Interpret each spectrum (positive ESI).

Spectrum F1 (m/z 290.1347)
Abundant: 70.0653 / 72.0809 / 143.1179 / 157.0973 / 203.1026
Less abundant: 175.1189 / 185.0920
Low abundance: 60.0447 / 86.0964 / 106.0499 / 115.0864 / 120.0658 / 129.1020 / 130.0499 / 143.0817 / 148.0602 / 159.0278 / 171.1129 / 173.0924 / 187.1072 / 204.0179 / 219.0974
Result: Ion C11H20N3O6+, likely [M+H]+ of C11H19N3O6; structure open. Class: Polypeptides. Observed at 0.9 min.
Chance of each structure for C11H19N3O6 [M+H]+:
Ser-Pro-Ser, NC(CO)C(=O)N1CCCC1C(=O)NC(CO)C(=O)O 0.41
Pro-Ser-Ser, O=C(O)C(CO)NC(=O)C(CO)NC(=O)C1CCCN1 0.03
other 0.56
Peaks:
60.0447: C2H6NO+
70.0653: C4H8N+
72.0809: C4H10N+
86.0964: C5H12N+
106.0499: C3H8NO3+ loss of C8H12N2O3
115.0864: C5H11N2O+ loss of C6H9NO5
120.0658: C4H10NO3+ loss of C7H10N2O3
129.1020: C6H13N2O+ loss of C5H7NO5
130.0499: C5H8NO3+ loss of C6H12N2O3
143.0817: C6H11N2O2+ loss of C5H9NO4
143.1179: C7H15N2O+ loss of C4H5NO5
148.0602: C5H10NO4+ loss of C6H10N2O2
157.0973: C7H13N2O2+ loss of C4H7NO4
171.1129: C8H15N2O2+ loss of C3H5NO4
173.0924: C7H13N2O3+ loss of C4H7NO3
185.0920: C8H13N2O3+ loss of C3H7NO3
187.1072: C8H15N2O3+ loss of C3H5NO3
203.1026: C8H15N2O4+ loss of C3H5NO2
219.0974: C8H15N2O5+ loss of C3H5NO

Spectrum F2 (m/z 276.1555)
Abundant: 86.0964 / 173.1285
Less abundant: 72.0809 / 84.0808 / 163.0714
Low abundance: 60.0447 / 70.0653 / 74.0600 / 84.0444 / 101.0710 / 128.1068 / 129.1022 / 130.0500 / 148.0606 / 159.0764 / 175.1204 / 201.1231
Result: Ion C11H22N3O5+, likely [M+H]+ of C11H21N3O5; structure open. Observed at 0.8 min.
Peaks:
60.0447: C2H6NO+
70.0653: C4H8N+
72.0809: C4H10N+
74.0600: C3H8NO+
84.0444: C4H6NO+ loss of C7H16N2O4
84.0808: C5H10N+ loss of C6H12N2O5
86.0964: C5H12N+ loss of C6H10N2O5
101.0710: C4H9N2O+ loss of C7H13NO4
128.1068: C7H14NO+ loss of C4H8N2O4
129.1022: C6H13N2O+ loss of C5H9NO4
130.0500: C5H8NO3+ loss of C6H14N2O2
148.0606: C5H10NO4+ loss of C6H12N2O
159.0764: C6H11N2O3+ loss of C5H11NO2
163.0714: C5H11N2O4+ loss of C6H11NO
173.1285: C8H17N2O2+ loss of C3H5NO3
201.1231: C9H17N2O3+ loss of C2H5NO2

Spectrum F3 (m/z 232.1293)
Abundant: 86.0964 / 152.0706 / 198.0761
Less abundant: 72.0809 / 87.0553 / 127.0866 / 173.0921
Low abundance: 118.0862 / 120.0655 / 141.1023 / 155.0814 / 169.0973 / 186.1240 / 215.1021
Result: Ion C9H18N3O4+, likely [M+H]+ of C9H17N3O4; structure open. Observed at 0.9 min.
Chance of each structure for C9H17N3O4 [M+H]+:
Asn-Val, CC(C)C(NC(=O)C(N)CC(N)=O)C(=O)O 0.32
other 0.68
Peaks:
72.0809: C4H10N+ loss of C5H8N2O4
86.0964: C5H12N+ loss of C4H6N2O4
87.0553: C3H7N2O+ loss of C6H11NO3
118.0862: C5H12NO2+ loss of C4H6N2O2
120.0655: C4H10NO3+ loss of C5H8N2O
127.0866: C6H11N2O+ loss of C3H7NO3
141.1023: C7H13N2O+ loss of C2H5NO3
152.0706: C8H10NO2+ loss of CH8N2O2
155.0814: C7H11N2O2+ loss of C2H7NO2
169.0973: C8H13N2O2+ loss of CH5NO2
173.0921: C7H13N2O3+ loss of C2H5NO
186.1240: C8H16N3O2+ loss of CH2O2
215.1021: C9H15N2O4+ loss of NH3

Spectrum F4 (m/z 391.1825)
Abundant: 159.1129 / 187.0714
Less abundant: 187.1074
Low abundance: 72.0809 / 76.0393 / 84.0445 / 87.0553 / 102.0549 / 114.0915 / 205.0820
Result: Ion C15H27N4O8+, likely [M+H]+ of C15H26N4O8; structure open. Class: Polypeptides. Observed at 0.8 min.
Chance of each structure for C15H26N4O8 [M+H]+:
CC(C)C(NC(=O)C(N)CO)C(=O)NC(CCC(=O)O)C(=O)NCC(=O)O (in silico) 0.18
AS-I toxin, CC(C)C(NC(=O)C(N)CO)C(=O)NCC(=O)NC(CCC(=O)O)C(=O)O 0.03
other 0.79
Peaks:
72.0809: C4H10N+
76.0393: C2H6NO2+
84.0445: C4H6NO+
87.0553: C3H7N2O+
102.0549: C4H8NO2+
114.0915: C6H12NO+
159.1129: C7H15N2O2+
187.0714: C7H11N2O4+
187.1074: C8H15N2O3+
205.0820: C7H13N2O5+ loss of C8H14N2O3

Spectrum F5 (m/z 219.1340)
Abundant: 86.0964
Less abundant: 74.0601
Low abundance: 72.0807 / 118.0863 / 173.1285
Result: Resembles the [M+H]+ spectrum of gamma-Glutamyl-2-aminobutyric acid (CCC(NC(=O)CCC(N)C(=O)O)C(=O)O, m/z 233.1132); the precursor differs by +H2 -O. (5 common, 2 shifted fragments) Likely C9H18N2O4, observed as [M+H]+. Likely change: a carbonyl reduced to CH2. The formula is firmer than the structure. Observed at 0.8 min.
Peaks:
72.0807: C4H10N+ loss of C5H9NO4
74.0601: C3H8NO+ loss of C6H11NO3
86.0964: C5H12N+ loss of C4H7NO4
118.0863: C5H12NO2+ loss of C4H7NO2
173.1285: C8H17N2O2+ loss of CH2O2

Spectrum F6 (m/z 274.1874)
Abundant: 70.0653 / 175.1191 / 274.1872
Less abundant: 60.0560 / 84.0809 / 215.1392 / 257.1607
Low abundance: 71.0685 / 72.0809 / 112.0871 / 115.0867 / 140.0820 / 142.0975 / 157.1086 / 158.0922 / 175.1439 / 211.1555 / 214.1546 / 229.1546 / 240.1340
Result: Ion C11H24N5O3+, likely [M+H]+ of C11H23N5O3; structure open. Observed at 0.9 min.
Peaks:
70.0653: C4H8N+
72.0809: C4H10N+
84.0809: C5H10N+ loss of C6H14N4O3
112.0871: C5H10N3+ loss of C6H14N2O3
115.0867: C5H11N2O+ loss of C6H13N3O2
140.0820: C6H10N3O+ loss of C5H14N2O2
142.0975: C6H12N3O+ loss of C5H12N2O2
157.1086: C6H13N4O+ loss of C5H11NO2
158.0922: C6H12N3O2+ loss of C5H12N2O
175.1191: C6H15N4O2+ loss of C5H9NO
175.1439: C8H19N2O2+ loss of C3H5N3O
211.1555: C10H19N4O+ loss of CH5NO2
214.1546: C10H20N3O2+ loss of CH4N2O
215.1392: C10H19N2O3+ loss of CH5N3
257.1607: C11H21N4O3+ loss of NH3
274.1872: precursor

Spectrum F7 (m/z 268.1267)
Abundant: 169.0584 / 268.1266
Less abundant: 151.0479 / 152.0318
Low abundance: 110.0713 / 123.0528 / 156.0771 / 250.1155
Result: Ion C10H19N3NaO4+, likely [M+Na]+ of C10H19N3O4; structure open. Observed at 0.9 min.
Chance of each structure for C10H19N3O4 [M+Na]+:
H-Val-Gln-OH, CC(C)C(N)C(=O)NC(CCC(N)=O)C(=O)O 0.23
Glutaminyl-Valine, CC(C)C(NC(=O)C(N)CCC(N)=O)C(=O)O 0.06
other 0.71
Peaks:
110.0713: C5H8N3+ loss of C5H11NaO4
123.0528: C4H8N2NaO+ loss of C6H11NO3
151.0479: C5H8N2NaO2+ loss of C5H11NO2
152.0318: C5H7NNaO3+ loss of C5H12N2O
156.0771: C6H10N3O2+ loss of C4H9NaO2
169.0584: C5H10N2NaO3+ loss of C5H9NO
250.1155: C10H17N3NaO3+ loss of H2O
268.1266: precursor

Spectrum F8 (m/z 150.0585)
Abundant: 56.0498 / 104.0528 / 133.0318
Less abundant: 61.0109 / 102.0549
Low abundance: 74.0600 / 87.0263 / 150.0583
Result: [M+H]+ of Methionine (C5H11NO2S); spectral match. CSCCC(N)C(=O)O. Observed at 0.7 min.
Peaks:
56.0498: C3H6N+ loss of C2H6O2S
61.0109: C2H5S+ loss of C3H7NO2
74.0600: C3H8NO+ loss of C2H4OS
87.0263: C4H7S+ loss of CH5NO2
102.0549: C4H8NO2+ loss of CH4S
104.0528: C4H10NS+ loss of CH2O2
133.0318: C5H9O2S+ loss of NH3
150.0583: precursor

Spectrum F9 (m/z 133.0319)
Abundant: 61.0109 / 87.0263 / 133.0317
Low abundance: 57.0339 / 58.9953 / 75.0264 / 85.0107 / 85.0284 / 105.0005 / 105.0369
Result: Ion C5H9O2S+, likely [M+H]+ of C5H8O2S; structure open. Observed at 0.7 min.
Chance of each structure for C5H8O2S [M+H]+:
3-methylsulfanyloxolan-2-one, CSC1CCOC1=O 0.42
other 0.58
Peaks:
57.0339: C3H5O+ loss of C2H4OS
58.9953: C2H3S+ loss of C3H6O2
61.0109: C2H5S+ loss of C3H4O2
75.0264: C3H7S+ loss of C2H2O2
85.0107: C4H5S+ loss of CH4O2
85.0284: C4H5O2+ loss of CH4S
87.0263: C4H7S+ loss of CH2O2
105.0005: C3H5O2S+ loss of C2H4
105.0369: C4H9OS+ loss of CO
133.0317: precursor

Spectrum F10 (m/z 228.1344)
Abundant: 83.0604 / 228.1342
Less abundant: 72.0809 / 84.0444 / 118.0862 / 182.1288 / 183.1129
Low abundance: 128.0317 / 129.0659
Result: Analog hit: Pyroglutamylvaline | CC(C)C(NC(=O)C1CCC(=O)N1)C(=O)O | [M+H]+ | delta -0.9840 | +HN -O. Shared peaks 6, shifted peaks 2. Ion C10H18N3O3+, neutral C10H17N3O3. The link is tentative. Observed at 0.8 min.
Peaks:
72.0809: C4H10N+ loss of C6H8N2O3
83.0604: C4H7N2+ loss of C6H11NO3
84.0444: C4H6NO+ loss of C6H12N2O2
118.0862: C5H12NO2+ loss of C5H6N2O
129.0659: C5H9N2O2+ loss of C5H9NO
182.1288: C9H16N3O+ loss of CH2O2
183.1129: C9H15N2O2+ loss of CH3NO
228.1342: precursor

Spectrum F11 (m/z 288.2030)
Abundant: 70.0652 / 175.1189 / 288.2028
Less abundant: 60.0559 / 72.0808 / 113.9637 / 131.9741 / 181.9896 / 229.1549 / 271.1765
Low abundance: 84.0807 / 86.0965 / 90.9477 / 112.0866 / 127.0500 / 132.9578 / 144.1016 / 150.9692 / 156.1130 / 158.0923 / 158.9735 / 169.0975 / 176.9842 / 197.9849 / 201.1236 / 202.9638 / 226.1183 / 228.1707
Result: Composition C12H26N5O3+; not identified further. Class: Carboxylic acids and derivatives. Observed at 0.8 min.
Chance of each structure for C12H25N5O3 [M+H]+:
Arginylleucine, CC(C)CC(NC(=O)C(N)CCCNC(=N)N)C(=O)O 0.09
LR dipeptide, CC(C)CC(N)C(=O)NC(CCCN=C(N)N)C(=O)O 0.06
CCC(C)C(NC(=O)C(N)CCCN=C(N)N)C(=O)O 0.04
isoleucylarginine, CCC(C)C(N)C(=O)NC(CCCN=C(N)N)C(=O)O 0.03
other 0.78
Peaks:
70.0652: C4H8N+
72.0808: C4H10N+
84.0807: C5H10N+
86.0965: C5H12N+
112.0866: C5H10N3+ loss of C7H16N2O3
127.0500: C5H7N2O2+ loss of C7H19N3O
144.1016: C7H14NO2+ loss of C5H12N4O
156.1130: C7H14N3O+ loss of C5H12N2O2
158.0923: C6H12N3O2+ loss of C6H14N2O
169.0975: C8H13N2O2+ loss of C4H13N3O
175.1189: C6H15N4O2+ loss of C6H11NO
201.1236: C9H17N2O3+ loss of C3H9N3
228.1707: C11H22N3O2+ loss of CH4N2O
229.1549: C11H21N2O3+ loss of CH5N3
271.1765: C12H23N4O3+ loss of NH3
288.2028: precursor

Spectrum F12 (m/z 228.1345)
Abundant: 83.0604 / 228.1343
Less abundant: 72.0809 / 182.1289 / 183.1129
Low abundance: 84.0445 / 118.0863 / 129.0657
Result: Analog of Pyroglutamylvaline (CC(C)C(NC(=O)C1CCC(=O)N1)C(=O)O); mass difference -0.9840, +HN -O. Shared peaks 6, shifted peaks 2. So [M+H]+ of C10H17N3O3. The scaffold is a hypothesis. Observed at 0.9 min.
Peaks:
72.0809: C4H10N+ loss of C6H8N2O3
83.0604: C4H7N2+ loss of C6H11NO3
84.0445: C4H6NO+ loss of C6H12N2O2
118.0863: C5H12NO2+ loss of C5H6N2O
129.0657: C5H9N2O2+ loss of C5H9NO
182.1289: C9H16N3O+ loss of CH2O2
183.1129: C9H15N2O2+ loss of CH3NO
228.1343: precursor

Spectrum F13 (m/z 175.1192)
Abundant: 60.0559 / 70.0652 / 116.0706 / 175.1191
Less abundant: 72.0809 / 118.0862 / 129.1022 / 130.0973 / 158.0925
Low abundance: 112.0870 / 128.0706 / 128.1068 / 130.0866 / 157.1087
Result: Formula C6H14N4O2, ion [M+H]+. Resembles Arginine (N=C(N)NCCCC(N)C(=O)O) but not peak for peak; possibly an isomer. Observed at 0.9 min.
Peaks:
70.0652: C4H8N+ loss of C2H7N3O2
72.0809: C4H10N+ loss of C2H5N3O2
112.0870: C5H10N3+ loss of CH5NO2
116.0706: C5H10NO2+ loss of CH5N3
130.0973: C5H12N3O+ loss of CH3NO
157.1087: C6H13N4O+ loss of H2O
158.0925: C6H12N3O2+ loss of NH3
175.1191: precursor

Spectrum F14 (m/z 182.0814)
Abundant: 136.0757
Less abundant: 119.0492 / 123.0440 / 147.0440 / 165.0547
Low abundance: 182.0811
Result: Tyrosine, C9H11NO3, [M+H]+, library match (level 2). SMILES Oc1ccc(CC(N)C(=O)O)cc1. Observed at 0.9 min.
Peaks:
119.0492: C8H7O+ loss of CH5NO2
123.0440: C7H7O2+ loss of C2H5NO
136.0757: C8H10NO+ loss of CH2O2
147.0440: C9H7O2+ loss of H2O + NH3
165.0547: C9H9O3+ loss of NH3
182.0811: precursor

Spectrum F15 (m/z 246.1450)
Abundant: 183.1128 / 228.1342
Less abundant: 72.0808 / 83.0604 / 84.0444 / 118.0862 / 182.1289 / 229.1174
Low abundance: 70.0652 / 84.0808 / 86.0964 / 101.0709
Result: Ion C10H20N3O4+, likely [M+H]+ of C10H19N3O4; structure open. Observed at 0.8 min.
Chance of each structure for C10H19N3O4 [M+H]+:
Glutaminyl-Valine, CC(C)C(NC(=O)C(N)CCC(N)=O)C(=O)O 0.43
other 0.57
Peaks:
70.0652: C4H8N+ loss of C6H12N2O4
72.0808: C4H10N+ loss of C6H10N2O4
83.0604: C4H7N2+ loss of C6H13NO4
84.0444: C4H6NO+ loss of C6H14N2O3
84.0808: C5H10N+ loss of C5H10N2O4
86.0964: C5H12N+ loss of C5H8N2O4
101.0709: C4H9N2O+ loss of C6H11NO3
118.0862: C5H12NO2+ loss of C5H8N2O2
182.1289: C9H16N3O+ loss of CH2O2 + H2O
183.1128: C9H15N2O2+ loss of CH5NO2
228.1342: C10H18N3O3+ loss of H2O
229.1174: C10H17N2O4+ loss of NH3

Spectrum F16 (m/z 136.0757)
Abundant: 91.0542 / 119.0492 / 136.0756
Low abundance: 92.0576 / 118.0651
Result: Composition C8H10NO+; not identified further. May be an in-source fragment. Observed at 0.9 min.
Peaks:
91.0542: C7H7+ loss of CH3NO
118.0651: C8H8N+ loss of H2O
119.0492: C8H7O+ loss of NH3
136.0756: precursor

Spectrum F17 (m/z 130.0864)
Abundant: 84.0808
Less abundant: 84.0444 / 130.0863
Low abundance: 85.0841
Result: Composition C6H12NO2+; not identified further. Observed at 0.7 min.
Peaks:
84.0444: C4H6NO+ loss of C2H6O
84.0808: C5H10N+ loss of CH2O2
130.0863: precursor

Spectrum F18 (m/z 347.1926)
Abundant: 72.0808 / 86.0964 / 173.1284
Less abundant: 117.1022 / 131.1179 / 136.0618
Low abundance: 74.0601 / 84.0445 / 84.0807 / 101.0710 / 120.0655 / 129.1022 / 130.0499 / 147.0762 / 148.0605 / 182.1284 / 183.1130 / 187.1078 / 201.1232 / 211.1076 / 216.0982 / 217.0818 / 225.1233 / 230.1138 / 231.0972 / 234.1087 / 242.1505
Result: Ion C14H27N4O6+, likely [M+H]+ of C14H26N4O6; structure open. Observed at 0.8 min.
Chance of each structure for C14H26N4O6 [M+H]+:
Leu-Gln-Ser, CC(C)CC(N)C(=O)NC(CCC(N)=O)C(=O)NC(CO)C(=O)O 0.10
Ile-Gln-Ser, CCC(C)C(N)C(=O)NC(CCC(N)=O)C(=O)NC(CO)C(=O)O 0.04
other 0.86
Peaks:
72.0808: C4H10N+
74.0601: C3H8NO+
84.0445: C4H6NO+
84.0807: C5H10N+
86.0964: C5H12N+
101.0710: C4H9N2O+
117.1022: C5H13N2O+
120.0655: C4H10NO3+
129.1022: C6H13N2O+
130.0499: C5H8NO3+
131.1179: C6H15N2O+
147.0762: C5H11N2O3+
148.0605: C5H10NO4+ loss of C9H17N3O2
173.1284: C8H17N2O2+ loss of C6H10N2O4
182.1284: C9H16N3O+ loss of C5H11NO5
183.1130: C9H15N2O2+ loss of C5H12N2O4
187.1078: C8H15N2O3+ loss of C6H12N2O3
201.1232: C9H17N2O3+ loss of C5H10N2O3
211.1076: C10H15N2O3+ loss of C4H12N2O3
216.0982: C8H14N3O4+ loss of C6H13NO2
217.0818: C8H13N2O5+ loss of C6H14N2O
225.1233: C11H17N2O3+ loss of C3H10N2O3
230.1138: C9H16N3O4+ loss of C5H11NO2
231.0972: C9H15N2O5+ loss of C5H12N2O
234.1087: C8H16N3O5+ loss of C6H11NO
242.1505: C11H20N3O3+ loss of C3H7NO3

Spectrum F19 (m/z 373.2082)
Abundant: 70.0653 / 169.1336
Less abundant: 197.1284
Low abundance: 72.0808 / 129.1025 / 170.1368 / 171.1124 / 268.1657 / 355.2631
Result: Ion C16H29N4O6+, likely [M+H]+ of C16H28N4O6; structure open. Observed at 0.9 min.
Chance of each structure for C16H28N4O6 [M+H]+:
CC(NC(=O)C(NC(=O)C1CCCN1)C(C)C)C(=O)NC(CO)C(=O)O (in silico) 0.22
other 0.78
Peaks:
70.0653: C4H8N+
72.0808: C4H10N+
129.1025: C6H13N2O+
169.1336: C9H17N2O+
171.1124: C8H15N2O2+
197.1284: C10H17N2O2+ loss of C6H12N2O4
268.1657: C13H22N3O3+ loss of C3H7NO3

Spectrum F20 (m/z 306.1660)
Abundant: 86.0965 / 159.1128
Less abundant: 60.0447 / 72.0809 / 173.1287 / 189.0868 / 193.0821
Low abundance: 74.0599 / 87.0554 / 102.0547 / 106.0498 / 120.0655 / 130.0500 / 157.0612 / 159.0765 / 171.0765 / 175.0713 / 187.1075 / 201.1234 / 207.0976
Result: Ion C12H24N3O6+, likely [M+H]+ of C12H23N3O6; structure open. Observed at 0.9 min.
Peaks:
60.0447: C2H6NO+
72.0809: C4H10N+
74.0599: C3H8NO+
86.0965: C5H12N+
87.0554: C3H7N2O+
102.0547: C4H8NO2+
106.0498: C3H8NO3+
120.0655: C4H10NO3+ loss of C8H14N2O3
130.0500: C5H8NO3+ loss of C7H16N2O3
157.0612: C6H9N2O3+ loss of C6H15NO3
159.0765: C6H11N2O3+ loss of C6H13NO3
159.1128: C7H15N2O2+ loss of C5H9NO4
171.0765: C7H11N2O3+ loss of C5H13NO3
173.1287: C8H17N2O2+ loss of C4H7NO4
175.0713: C6H11N2O4+ loss of C6H13NO2
187.1075: C8H15N2O3+ loss of C4H9NO3
189.0868: C7H13N2O4+ loss of C5H11NO2
193.0821: C6H13N2O5+ loss of C6H11NO
201.1234: C9H17N2O3+ loss of C3H7NO3
207.0976: C7H15N2O5+ loss of C5H9NO

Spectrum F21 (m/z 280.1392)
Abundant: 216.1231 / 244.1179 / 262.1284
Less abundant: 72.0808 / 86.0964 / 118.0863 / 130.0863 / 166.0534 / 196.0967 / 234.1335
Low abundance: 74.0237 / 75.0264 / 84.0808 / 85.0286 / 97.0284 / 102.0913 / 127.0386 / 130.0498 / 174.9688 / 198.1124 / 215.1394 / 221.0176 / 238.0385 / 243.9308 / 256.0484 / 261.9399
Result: Ion C11H22NO7+, likely [M+H]+ of C11H21NO7; structure open. Observed at 0.9 min.
Chance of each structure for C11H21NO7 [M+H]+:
N-(1-Deoxy-1-fructosyl)valine, CC(C)C(NCC1(O)OC(CO)C(O)C1O)C(=O)O 0.15
CC(C)C(NCC(=O)C(O)C(O)C(O)CO)C(=O)O 0.08
N-(1-deoxy-fructopyranos-1-yl)-valine betaine, CC(C)C(NCC1(O)OCC(O)C(O)C1O)C(=O)O 0.07
other 0.70
Peaks:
72.0808: C4H10N+
74.0237: C2H4NO2+
84.0808: C5H10N+ loss of C6H12O7
85.0286: C4H5O2+ loss of C7H17NO5
86.0964: C5H12N+ loss of C6H10O7
97.0284: C5H5O2+ loss of C6H17NO5
102.0913: C5H12NO+ loss of C6H10O6
118.0863: C5H12NO2+ loss of C6H10O5
127.0386: C6H7O3+ loss of C5H15NO4
130.0498: C5H8NO3+ loss of C6H14O4
130.0863: C6H12NO2+ loss of C5H10O5
196.0967: C10H14NO3+ loss of CH8O4
198.1124: C10H16NO3+ loss of CH6O4
216.1231: C10H18NO4+ loss of CH2O2 + H2O
234.1335: C10H20NO5+ loss of CH2O2
244.1179: C11H18NO5+ loss of 2 H2O
262.1284: C11H20NO6+ loss of H2O

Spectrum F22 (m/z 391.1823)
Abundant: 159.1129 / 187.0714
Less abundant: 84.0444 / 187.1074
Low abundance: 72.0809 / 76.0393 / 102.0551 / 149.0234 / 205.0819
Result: Ion C15H27N4O8+, likely [M+H]+ of C15H26N4O8; structure open. Class: Polypeptides. Observed at 0.9 min.
Chance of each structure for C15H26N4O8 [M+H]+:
CC(C)C(NC(=O)C(N)CO)C(=O)NC(CCC(=O)O)C(=O)NCC(=O)O (in silico) 0.18
AS-I toxin, CC(C)C(NC(=O)C(N)CO)C(=O)NCC(=O)NC(CCC(=O)O)C(=O)O 0.03
other 0.79
Peaks:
72.0809: C4H10N+
76.0393: C2H6NO2+
84.0444: C4H6NO+
102.0551: C4H8NO2+
149.0234: C8H5O3+
159.1129: C7H15N2O2+
187.0714: C7H11N2O4+
187.1074: C8H15N2O3+
205.0819: C7H13N2O5+ loss of C8H14N2O3

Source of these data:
Organism listed for the study: Mammalia
Acquired on: Q Exactive
Method: LC-MS/MS, Q Exactive, DDA
Extract: 50% methanol
Material: in vitro digested food
Title: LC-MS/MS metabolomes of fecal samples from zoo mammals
Keywords: Feces
